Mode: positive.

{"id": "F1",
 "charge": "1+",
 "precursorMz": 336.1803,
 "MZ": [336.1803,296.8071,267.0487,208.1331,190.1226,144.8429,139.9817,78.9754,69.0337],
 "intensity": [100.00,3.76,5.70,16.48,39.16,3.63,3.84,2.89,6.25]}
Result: Composition C18H26NO5+; not identified further. Confidence 0.98. RT = 2.7 min.
Assigned peaks: 69.0337 C4H5O+; 190.1226 C12H16NO+; 208.1331 C12H18NO2+; 336.1803 precursor

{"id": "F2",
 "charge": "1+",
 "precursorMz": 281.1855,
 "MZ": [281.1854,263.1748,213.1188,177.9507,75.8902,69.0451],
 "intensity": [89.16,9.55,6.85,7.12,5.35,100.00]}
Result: C15H25N2O3+; most likely C15H24N2O3 as [M+H]+. No structure assigned. Confidence 0.75. RT = 2.8 min.
Assigned peaks: 69.0451 C3H5N2+; 263.1748 C15H23N2O2+ loss of H2O; 281.1854 precursor

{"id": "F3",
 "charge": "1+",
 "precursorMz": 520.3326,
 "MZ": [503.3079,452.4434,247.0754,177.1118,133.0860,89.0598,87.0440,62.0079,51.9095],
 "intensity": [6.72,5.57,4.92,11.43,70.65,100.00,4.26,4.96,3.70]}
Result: undecaethylene glycol, C22H46O12, [M+NH4]+, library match (level 2). SMILES C(COCCOCCOCCOCCOCCOCCOCCOCCOCCO)OCCO Regioisomers cannot be ruled out by MS2. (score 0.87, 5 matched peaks). RT = 2.9 min.
Assigned peaks: 87.0440 C4H7O2+; 89.0598 C4H9O2+ (piece *CCOCCO); 133.0860 C6H13O3+ (piece *CCOCCOCCO); 177.1118 C8H17O4+ (piece *CCOCCOCCOCCO)

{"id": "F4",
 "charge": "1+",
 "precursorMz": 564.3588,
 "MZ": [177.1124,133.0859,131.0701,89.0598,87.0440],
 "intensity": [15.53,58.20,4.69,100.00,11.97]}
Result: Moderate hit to dodecaethylene glycol, C(COCCOCCO)OCCOCCOCCOCCOCCOCCOCCOCCOCCO; C24H50O13 as [M+NH4]+. The formula is firmer than the structure. Class: Organic oxygen compounds / Organooxygen compounds. RT = 3.0 min.
Assigned peaks: 87.0440 C4H7O2+; 89.0598 C4H9O2+; 131.0701 C6H11O3+; 133.0859 C6H13O3+; 177.1124 C8H17O4+

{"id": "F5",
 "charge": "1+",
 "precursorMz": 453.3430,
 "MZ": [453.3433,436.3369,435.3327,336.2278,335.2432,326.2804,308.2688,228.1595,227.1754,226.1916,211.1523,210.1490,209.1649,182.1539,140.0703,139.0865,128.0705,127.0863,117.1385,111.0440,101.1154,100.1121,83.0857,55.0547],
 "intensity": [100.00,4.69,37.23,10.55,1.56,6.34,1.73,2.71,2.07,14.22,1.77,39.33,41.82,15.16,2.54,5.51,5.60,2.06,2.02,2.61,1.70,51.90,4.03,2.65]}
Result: Composition C24H45N4O4+; not identified further. Likely class: Lactams. Confidence 1.00. RT = 3.0 min.
Assigned peaks: 55.0547 C4H7+; 83.0857 C6H11+; 100.1121 C6H14N+; 111.0440 C6H7O2+; 128.0705 C6H10NO2+; 139.0865 C7H11N2O+; 140.0703 C7H10NO2+; 182.1539 C11H20NO+; 209.1649 C12H21N2O+; 210.1490 C12H20NO2+; 226.1916 C12H24N3O+; 228.1595 C12H22NO3+; 326.2804 C18H36N3O2+; 336.2278 C18H30N3O3+; 435.3327 C24H43N4O3+ loss of H2O; 453.3433 precursor

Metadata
Sample origin: Rattus norvegicus
MS platform: Q Exactive
Preparation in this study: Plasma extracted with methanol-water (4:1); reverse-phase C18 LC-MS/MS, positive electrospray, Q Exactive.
Time: day 60
Material: blood plasma
Method: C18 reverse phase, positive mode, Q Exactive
Light cycle: circadian disruption
Strain: Sprague-Dawley
Treatment: prebiotic diet
Latitude and longitude as deposited: 40.10 N, 102.50 W
Extract: methanol-water (4:1)
Dataset: ONR Primary - Rat - plasma
Accession: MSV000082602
